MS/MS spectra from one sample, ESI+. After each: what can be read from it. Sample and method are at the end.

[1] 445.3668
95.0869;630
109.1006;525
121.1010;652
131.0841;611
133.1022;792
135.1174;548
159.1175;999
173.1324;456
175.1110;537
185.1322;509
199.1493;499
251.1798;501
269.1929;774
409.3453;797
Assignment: The ion is C29H49O3+. Eluted at 5.7 min.
Peak assignments: 409.3453: C29H45O+ (2 H2O lost); 185.1322: C14H17+; 175.1110: C12H15O+; 173.1324: C13H17+; 159.1175: C12H15+; 109.1006: C8H13+

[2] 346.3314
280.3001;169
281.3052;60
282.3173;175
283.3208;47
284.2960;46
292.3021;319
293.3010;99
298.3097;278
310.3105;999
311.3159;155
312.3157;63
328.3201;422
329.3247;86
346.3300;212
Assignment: C20H44NO3+; most likely C20H43NO3 as [M+H]+. No structure assigned. Eluted at 6.1 min.
Peak assignments: 346.3300: C20H44NO3+ (precursor); 328.3201: C20H42NO2+ (H2O lost); 310.3105: C20H40NO+ (2 H2O lost); 298.3097: C19H40NO+ (CH4O2 lost); 284.2960: C18H38NO+ (C2H6O2 lost); 280.3001: C19H38N+ (CH6O3 lost)

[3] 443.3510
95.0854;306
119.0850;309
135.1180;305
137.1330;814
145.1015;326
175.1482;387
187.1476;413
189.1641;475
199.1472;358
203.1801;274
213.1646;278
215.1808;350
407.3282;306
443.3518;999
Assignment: The ion is C29H47O3+. Eluted at 6.2 min.
Peak assignments: 443.3518: C29H47O3+ (precursor); 213.1646: C16H21+; 203.1801: C15H23+; 199.1472: C15H19+; 189.1641: C14H21+; 187.1476: C14H19+; 175.1482: C13H19+; 137.1330: C10H17+; 119.0850: C9H11+; 95.0854: C7H11+

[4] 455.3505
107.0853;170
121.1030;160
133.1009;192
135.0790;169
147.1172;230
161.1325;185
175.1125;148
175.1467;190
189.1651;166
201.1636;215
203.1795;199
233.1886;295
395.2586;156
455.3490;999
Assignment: The ion is C30H47O3+. Eluted at 6.3 min.
Peak assignments: 455.3490: C30H47O3+ (precursor); 233.1886: C16H25O+; 203.1795: C15H23+; 201.1636: C15H21+; 175.1125: C12H15O+; 161.1325: C12H17+; 107.0853: C8H11+

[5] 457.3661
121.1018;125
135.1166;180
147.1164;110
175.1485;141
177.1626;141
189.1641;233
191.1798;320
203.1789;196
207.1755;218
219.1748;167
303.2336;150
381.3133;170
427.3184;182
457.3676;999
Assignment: C30H49O3+; most likely C30H48O3 as [M+H]+. No structure assigned. Eluted at 6.6 min.
Peak assignments: 457.3676: C30H49O3+ (precursor); 427.3184: C28H43O3+ (C2H6 lost); 381.3133: C27H41O+ (C3H8O2 lost); 219.1748: C15H23O+; 203.1789: C15H23+; 191.1798: C14H23+; 189.1641: C14H21+; 175.1485: C13H19+

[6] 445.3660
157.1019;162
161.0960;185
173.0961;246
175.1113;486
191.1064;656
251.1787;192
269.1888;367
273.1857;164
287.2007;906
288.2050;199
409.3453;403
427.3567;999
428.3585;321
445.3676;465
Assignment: The ion is C29H49O3+. Eluted at 6.6 min.
Peak assignments: 445.3676: C29H49O3+ (precursor); 427.3567: C29H47O2+ (H2O lost); 409.3453: C29H45O+ (2 H2O lost); 287.2007: C19H27O2+ (C10H22O lost); 273.1857: C18H25O2+ (C11H24O lost); 191.1064: C12H15O2+; 175.1113: C12H15O+; 173.0961: C12H13O+; 161.0960: C11H13O+; 157.1019: C12H13+

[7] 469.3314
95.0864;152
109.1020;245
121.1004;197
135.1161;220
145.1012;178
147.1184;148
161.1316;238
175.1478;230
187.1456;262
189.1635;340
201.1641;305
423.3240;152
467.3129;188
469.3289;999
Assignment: The ion is C30H45O4+. Eluted at 6.6 min.
Peak assignments: 469.3289: C30H45O4+ (precursor); 423.3240: C29H43O2+ (CH2O2 lost); 201.1641: C15H21+; 189.1635: C14H21+; 175.1478: C13H19+; 161.1316: C12H17+; 109.1020: C8H13+; 95.0864: C7H11+

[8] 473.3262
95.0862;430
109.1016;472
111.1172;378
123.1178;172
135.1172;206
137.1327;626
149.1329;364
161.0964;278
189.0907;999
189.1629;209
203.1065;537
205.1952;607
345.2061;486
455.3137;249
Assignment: Best ion formula, uncertain: C29H45O5+. Eluted at 6.7 min.
Peak assignments: 455.3137: C29H43O4+ (H2O lost); 345.2061: C21H29O4+ (C8H16O lost); 205.1952: C15H25+; 203.1065: C13H15O2+; 189.1629: C14H21+; 189.0907: C12H13O2+; 161.0964: C11H13O+; 149.1329: C11H17+; 137.1327: C10H17+; 111.1172: C8H15+; 109.1016: C8H13+; 95.0862: C7H11+

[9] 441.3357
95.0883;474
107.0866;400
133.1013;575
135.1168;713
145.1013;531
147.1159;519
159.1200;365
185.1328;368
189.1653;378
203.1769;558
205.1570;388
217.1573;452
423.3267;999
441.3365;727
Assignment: The ion is C29H45O3+. Eluted at 6.7 min.
Peak assignments: 441.3365: C29H45O3+ (precursor); 423.3267: C29H43O2+ (H2O lost); 185.1328: C14H17+

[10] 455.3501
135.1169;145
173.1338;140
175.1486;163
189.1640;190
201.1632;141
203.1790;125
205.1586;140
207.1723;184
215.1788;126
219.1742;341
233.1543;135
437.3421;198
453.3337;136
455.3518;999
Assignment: C30H47O3+; most likely C30H46O3 as [M+H]+. No structure assigned. Eluted at 6.8 min.
Peak assignments: 455.3518: C30H47O3+ (precursor); 437.3421: C30H45O2+ (H2O lost); 233.1543: C15H21O2+; 219.1742: C15H23O+; 215.1788: C16H23+; 205.1586: C14H21O+; 203.1790: C15H23+; 201.1632: C15H21+; 189.1640: C14H21+; 175.1486: C13H19+

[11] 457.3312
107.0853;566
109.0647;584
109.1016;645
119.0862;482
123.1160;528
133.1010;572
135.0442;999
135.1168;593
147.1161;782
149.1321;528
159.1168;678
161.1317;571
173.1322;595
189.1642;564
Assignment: Best ion formula, uncertain: C29H45O4+. Eluted at 7.1 min.
Peak assignments: 189.1642: C14H21+; 173.1322: C13H17+; 161.1317: C12H17+; 159.1168: C12H15+; 149.1321: C11H17+; 135.0442: C8H7O2+; 123.1160: C9H15+; 119.0862: C9H11+; 109.1016: C8H13+; 109.0647: C7H9O+; 107.0853: C8H11+

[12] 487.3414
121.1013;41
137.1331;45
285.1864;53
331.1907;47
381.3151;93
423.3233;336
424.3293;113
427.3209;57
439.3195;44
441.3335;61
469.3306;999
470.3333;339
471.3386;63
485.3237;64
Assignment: C30H47O5+; most likely C30H46O5 as [M+H]+. No structure assigned. Eluted at 7.1 min.
Peak assignments: 469.3306: C30H45O4+ (H2O lost); 439.3195: C29H43O3+ (CH4O2 lost); 427.3209: C28H43O3+ (C2H4O2 lost); 423.3233: C29H43O2+ (CH2O2 + H2O lost); 381.3151: C27H41O+ (C3H6O4 lost); 331.1907: C20H27O4+ (C10H20O lost); 137.1331: C10H17+

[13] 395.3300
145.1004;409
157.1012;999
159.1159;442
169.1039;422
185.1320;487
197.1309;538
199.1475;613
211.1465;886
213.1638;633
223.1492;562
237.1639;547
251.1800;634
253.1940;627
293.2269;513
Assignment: The ion is C28H43O+. Class: Steroids and steroid derivatives. Eluted at 7.2 min.
Candidates, with the chance of each: Cerevisterol, CC(C)C(C)C=CC(C)C1CCC2C3=CC(O)C4(O)CC(O)CCC4(C)C3CCC21C as [M+H-2H2O]+, p=0.16; ergosta-5,7,22,24(28)-tetraen-3beta-ol, C=C(C=CC(C)C1CCC2C3=CC=C4CC(O)CCC4(C)C3CCC21C)C(C)C as [M+H]+, p=0.14; 2beta,3beta,12alpha-trihydroxyergosta-7,22-diene, CC(C)C(C)C=CC(C)C1CCC2C3=CCC4CC(O)C(O)CC4(C)C3CC(O)C21C as [M+H-2H2O]+, p=0.06; not listed, p=0.64
Peak assignments: 293.2269: C22H29+ (C6H14O lost); 253.1940: C19H25+ (C9H18O lost); 251.1800: C19H23+ (C9H20O lost); 237.1639: C18H21+ (C10H22O lost); 213.1638: C16H21+ (C12H22O lost); 199.1475: C15H19+ (C13H24O lost); 185.1320: C14H17+; 159.1159: C12H15+; 157.1012: C12H13+

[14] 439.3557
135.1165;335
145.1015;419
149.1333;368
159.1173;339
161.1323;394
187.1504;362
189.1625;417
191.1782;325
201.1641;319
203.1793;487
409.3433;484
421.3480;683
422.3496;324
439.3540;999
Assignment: The ion is C30H47O2+. Eluted at 7.3 min.
Peak assignments: 439.3540: C30H47O2+ (precursor); 421.3480: C30H45O+ (H2O lost); 203.1793: C15H23+; 201.1641: C15H21+; 161.1323: C12H17+; 159.1173: C12H15+; 149.1333: C11H17+

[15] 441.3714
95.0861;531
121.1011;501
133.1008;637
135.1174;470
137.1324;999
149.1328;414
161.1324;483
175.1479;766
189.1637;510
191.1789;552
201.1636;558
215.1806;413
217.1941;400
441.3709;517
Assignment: The ion is C30H49O2+. Eluted at 7.5 min.
Peak assignments: 441.3709: C30H49O2+ (precursor); 217.1941: C16H25+; 201.1636: C15H21+; 191.1789: C14H23+; 189.1637: C14H21+; 175.1479: C13H19+; 161.1324: C12H17+; 149.1328: C11H17+; 137.1324: C10H17+; 95.0861: C7H11+

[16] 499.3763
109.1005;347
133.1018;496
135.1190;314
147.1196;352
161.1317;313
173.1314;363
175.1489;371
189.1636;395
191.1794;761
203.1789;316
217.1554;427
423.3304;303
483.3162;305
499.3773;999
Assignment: The ion is C32H51O4+. Class: Prenol lipids. Eluted at 7.5 min.
Peak assignments: 499.3773: C32H51O4+ (precursor); 203.1789: C15H23+; 191.1794: C14H23+; 189.1636: C14H21+; 175.1489: C13H19+; 173.1314: C13H17+; 161.1317: C12H17+; 109.1005: C8H13+

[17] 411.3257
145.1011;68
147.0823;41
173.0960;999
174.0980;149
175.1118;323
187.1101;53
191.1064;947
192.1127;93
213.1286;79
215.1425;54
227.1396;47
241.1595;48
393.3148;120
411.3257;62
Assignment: The ion is C28H43O2+. Class: Steroids and steroid derivatives. Eluted at 7.8 min.
Peak assignments: 411.3257: C28H43O2+ (precursor); 393.3148: C28H41O+ (H2O lost); 241.1595: C17H21O+ (C11H22O lost); 215.1425: C15H19O+ (C13H24O lost); 191.1064: C12H15O2+; 175.1118: C12H15O+; 173.0960: C12H13O+

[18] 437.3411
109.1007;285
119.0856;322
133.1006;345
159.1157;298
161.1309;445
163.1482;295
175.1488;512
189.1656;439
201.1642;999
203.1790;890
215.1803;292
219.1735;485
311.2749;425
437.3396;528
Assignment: The ion is C30H45O2+. Class: Prenol lipids. Eluted at 7.8 min.
Peak assignments: 437.3396: C30H45O2+ (precursor); 219.1735: C15H23O+; 215.1803: C16H23+; 203.1790: C15H23+; 201.1642: C15H21+; 175.1488: C13H19+; 163.1482: C12H19+; 119.0856: C9H11+; 109.1007: C8H13+

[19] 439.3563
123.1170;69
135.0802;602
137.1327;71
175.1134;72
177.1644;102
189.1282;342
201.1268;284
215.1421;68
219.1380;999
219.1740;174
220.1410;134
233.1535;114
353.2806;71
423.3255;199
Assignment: C30H47O2+; most likely C30H46O2 as [M+H]+. No structure assigned. Eluted at 7.9 min.
Peak assignments: 423.3255: C29H43O2+ (CH4 lost); 233.1535: C15H21O2+; 219.1740: C15H23O+; 219.1380: C14H19O2+; 215.1421: C15H19O+; 201.1268: C14H17O+; 177.1644: C13H21+; 137.1327: C10H17+; 135.0802: C9H11O+; 123.1170: C9H15+

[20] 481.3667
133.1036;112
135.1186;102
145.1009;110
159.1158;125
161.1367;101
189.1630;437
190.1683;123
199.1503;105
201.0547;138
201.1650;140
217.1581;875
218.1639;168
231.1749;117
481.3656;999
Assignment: The ion is C32H49O3+. Eluted at 7.9 min.
Peak assignments: 481.3656: C32H49O3+ (precursor); 231.1749: C16H23O+; 217.1581: C15H21O+; 201.0547: C12H9O3+; 189.1630: C14H21+; 159.1158: C12H15+

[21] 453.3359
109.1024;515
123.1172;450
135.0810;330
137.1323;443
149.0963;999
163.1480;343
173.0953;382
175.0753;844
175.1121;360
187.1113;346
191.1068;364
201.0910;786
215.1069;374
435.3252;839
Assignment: The ion is C30H45O3+. Eluted at 8.0 min.
Peak assignments: 435.3252: C30H43O2+ (H2O lost); 215.1069: C14H15O2+; 201.0910: C13H13O2+; 191.1068: C12H15O2+; 187.1113: C13H15O+; 175.1121: C12H15O+; 175.0753: C11H11O2+; 173.0953: C12H13O+; 163.1480: C12H19+; 149.0963: C10H13O+; 137.1323: C10H17+; 135.0810: C9H11O+; 123.1172: C9H15+

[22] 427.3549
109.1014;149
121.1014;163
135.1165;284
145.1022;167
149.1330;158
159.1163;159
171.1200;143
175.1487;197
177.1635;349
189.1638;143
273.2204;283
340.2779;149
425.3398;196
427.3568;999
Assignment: The ion is C29H47O2+. Eluted at 8.0 min.
Peak assignments: 427.3568: C29H47O2+ (precursor); 273.2204: C19H29O+ (C10H18O lost); 189.1638: C14H21+; 177.1635: C13H21+; 175.1487: C13H19+; 159.1163: C12H15+; 149.1330: C11H17+; 109.1014: C8H13+

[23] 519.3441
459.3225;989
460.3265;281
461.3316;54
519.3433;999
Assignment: The ion is C32H48NaO4+. This ion alone may not settle the call. Eluted at 8.0 min.
Peak assignments: 519.3433: C32H48NaO4+ (precursor); 459.3225: C30H44NaO2+ (C2H4O2 lost)

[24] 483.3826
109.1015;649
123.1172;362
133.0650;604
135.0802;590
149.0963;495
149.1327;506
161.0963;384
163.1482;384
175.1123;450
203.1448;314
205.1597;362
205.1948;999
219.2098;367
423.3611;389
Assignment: C32H51O3+; most likely C32H50O3 as [M+H]+. No structure assigned. Eluted at 8.1 min.
Peak assignments: 423.3611: C30H47O+ (C2H4O2 lost); 219.2098: C16H27+; 205.1948: C15H25+; 175.1123: C12H15O+; 163.1482: C12H19+; 161.0963: C11H13O+; 149.1327: C11H17+; 149.0963: C10H13O+; 135.0802: C9H11O+; 133.0650: C9H9O+; 123.1172: C9H15+; 109.1015: C8H13+

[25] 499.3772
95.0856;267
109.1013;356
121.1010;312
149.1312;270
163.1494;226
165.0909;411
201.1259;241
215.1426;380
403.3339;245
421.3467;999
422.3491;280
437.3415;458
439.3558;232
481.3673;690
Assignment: The ion is C32H51O4+. Eluted at 8.1 min.
Peak assignments: 481.3673: C32H49O3+ (H2O lost); 439.3558: C30H47O2+ (C2H4O2 lost); 437.3415: C30H45O2+ (C2H6O2 lost); 421.3467: C30H45O+ (C2H6O3 lost); 403.3339: C30H43+ (C2H8O4 lost); 215.1426: C15H19O+; 165.0909: C10H13O2+; 109.1013: C8H13+; 95.0856: C7H11+

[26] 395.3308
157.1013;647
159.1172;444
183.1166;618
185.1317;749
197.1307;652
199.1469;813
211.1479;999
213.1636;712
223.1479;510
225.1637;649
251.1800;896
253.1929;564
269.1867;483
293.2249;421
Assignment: The ion is C28H43O+. Class: Steroids and steroid derivatives. Eluted at 8.1 min.
Peak assignments: 293.2249: C22H29+ (C6H14O lost); 251.1800: C19H23+ (C9H20O lost); 225.1637: C17H21+ (C11H22O lost); 223.1479: C17H19+ (C11H24O lost); 213.1636: C16H21+ (C12H22O lost); 211.1479: C16H19+ (C12H24O lost); 199.1469: C15H19+ (C13H24O lost); 185.1317: C14H17+; 183.1166: C14H15+; 159.1172: C12H15+; 157.1013: C12H13+

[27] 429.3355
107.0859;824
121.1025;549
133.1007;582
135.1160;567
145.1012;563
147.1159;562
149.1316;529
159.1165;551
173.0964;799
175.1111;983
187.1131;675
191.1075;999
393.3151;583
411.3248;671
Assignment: C28H45O3+; most likely C28H44O3 as [M+H]+. No structure assigned. Eluted at 8.1 min.
Candidates for C28H44O3 [M+H]+, with the chance of each: Ergosterol peroxide, CC(C)C(C)C=CC(C)C1CCC2C1(C)CCC1C23C=CC2(CC(O)CCC12C)OO3, p=0.30; CC(C)CC=CC(C)C1CCC2C1(C)CCC1C23C=CC2(CC(C)(O)CCC12C)OO3, p=0.09; CC(C)C(C)C=CC(C)C1CCC2(C)C1CCC1C3(C)CCC(O)CC34C=CC12OO4, p=0.04; not listed, p=0.57
Peak assignments: 411.3248: C28H43O2+ (H2O lost); 393.3151: C28H41O+ (2 H2O lost); 191.1075: C12H15O2+; 175.1111: C12H15O+; 173.0964: C12H13O+; 159.1165: C12H15+; 149.1316: C11H17+; 107.0859: C8H11+

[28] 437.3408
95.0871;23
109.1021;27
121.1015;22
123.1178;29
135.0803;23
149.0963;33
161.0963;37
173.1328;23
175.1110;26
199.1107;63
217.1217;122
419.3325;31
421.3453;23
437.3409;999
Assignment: The ion is C30H45O2+. Eluted at 8.1 min.
Peak assignments: 437.3409: C30H45O2+ (precursor); 419.3325: C30H43O+ (H2O lost); 217.1217: C14H17O2+; 199.1107: C14H15O+; 175.1110: C12H15O+; 173.1328: C13H17+; 161.0963: C11H13O+; 149.0963: C10H13O+; 135.0803: C9H11O+; 109.1021: C8H13+

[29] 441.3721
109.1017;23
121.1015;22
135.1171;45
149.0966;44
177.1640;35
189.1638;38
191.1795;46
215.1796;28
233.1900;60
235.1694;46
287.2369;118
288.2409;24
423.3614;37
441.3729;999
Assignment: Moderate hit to 11-oxo-alpha-amyrin, CC1CCC2(C)CCC3(C)C(=CC(=O)C4C5(C)CCC(O)C(C)(C)C5CCC43C)C2C1C; C30H48O2 as [M+H]+. The formula is firmer than the structure. Eluted at 8.1 min.
Peak assignments: 441.3729: C30H49O2+ (precursor); 423.3614: C30H47O+ (H2O lost); 287.2369: C20H31O+ (C10H18O lost); 235.1694: C15H23O2+; 233.1900: C16H25O+; 215.1796: C16H23+; 191.1795: C14H23+; 189.1638: C14H21+; 177.1640: C13H21+; 149.0966: C10H13O+; 109.1017: C8H13+

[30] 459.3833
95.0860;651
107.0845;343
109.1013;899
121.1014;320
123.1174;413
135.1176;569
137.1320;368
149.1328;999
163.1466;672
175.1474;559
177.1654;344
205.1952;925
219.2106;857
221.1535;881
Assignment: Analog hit: Alpha-Boswellic acid | CC1(C)CCC2(C)CCC3(C)C(=CCC4C5(C)CCC(O)C(C)(C(=O)O)C5CCC43C)C2C1 | [M+H]+ | delta +2.0157 | +H2. That gives C30H50O3 ([M+H]+). The formula is firmer than the structure. Eluted at 8.3 min.
Peak assignments: 221.1535: C14H21O2+; 219.2106: C16H27+; 205.1952: C15H25+; 175.1474: C13H19+; 149.1328: C11H17+; 137.1320: C10H17+; 123.1174: C9H15+; 109.1013: C8H13+; 107.0845: C8H11+; 95.0860: C7H11+

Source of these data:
Source: Atta texana
Acquired on: maXis
This injection: extract: dichloromethane-methanol (2:1); material: fungus garden; setting: fungus garden layer D; method: C18 reversed phase LC, maXis Q-TOF, ESI positive
Project: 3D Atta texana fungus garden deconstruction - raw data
